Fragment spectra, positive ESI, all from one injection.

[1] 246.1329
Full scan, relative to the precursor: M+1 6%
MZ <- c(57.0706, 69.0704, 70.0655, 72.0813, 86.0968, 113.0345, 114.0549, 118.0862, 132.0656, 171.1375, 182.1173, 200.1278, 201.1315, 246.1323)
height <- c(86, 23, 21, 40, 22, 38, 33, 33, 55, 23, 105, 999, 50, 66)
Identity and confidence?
Ion C11H20NO5+, likely [M+H]+ of C11H19NO5; structure open. Class: Carboxylic acids and derivatives. (p = 0.84). RT = 5.7 min Energy setting: 30.
Ranked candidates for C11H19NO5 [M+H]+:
- 0.24 CC(C)CC(C(=O)O)N1CC(O)CC1C(=O)O
- 0.05 CCC(C)C(C(=O)O)N1CC(O)CC1C(=O)O (in silico)
- 0.71 not listed
Assigned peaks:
- m/z 57.0706 C4H9+
- m/z 132.0656 C5H10NO3+
- m/z 182.1173 C10H16NO2+
- m/z 200.1278 C10H18NO3+
- m/z 246.1323 C11H20NO5+ precursor

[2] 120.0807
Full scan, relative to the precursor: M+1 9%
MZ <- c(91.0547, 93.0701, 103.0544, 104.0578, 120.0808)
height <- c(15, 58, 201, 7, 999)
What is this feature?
Composition C8H10N+; not identified further. (p = 1.00). RT = 5.7 min Energy setting: 30.
Assigned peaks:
- m/z 91.0547 C7H7+
- m/z 93.0701 C7H9+
- m/z 103.0544 C8H7+
- m/z 120.0808 C8H10N+ precursor

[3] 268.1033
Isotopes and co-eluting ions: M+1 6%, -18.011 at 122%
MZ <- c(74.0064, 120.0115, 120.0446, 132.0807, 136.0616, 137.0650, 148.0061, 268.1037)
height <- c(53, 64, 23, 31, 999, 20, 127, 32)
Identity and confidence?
Ion C10H14N5O4+, likely [M+H]+ of C10H13N5O4; structure open. (p = 0.97). RT = 5.7 min Energy setting: 30.
Ranked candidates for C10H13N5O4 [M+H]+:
- 0.30 Adenosine, Nc1ncnc2c1ncn2C1OC(CO)C(O)C1O
- 0.70 not listed
Assigned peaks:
- m/z 136.0616 C5H6N5+
- m/z 268.1037 C10H14N5O4+ precursor

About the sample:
Species: Mus musculus
Instrument: Thermo Q Exactive Orbitrap
Sample: method: positive mode; time: day 21 after surgery; treatment: unilateral ischemia-reperfusion (UIR); strain: C57BL/6; material: kidney; fg-4592(10 mg/kg): 10
Data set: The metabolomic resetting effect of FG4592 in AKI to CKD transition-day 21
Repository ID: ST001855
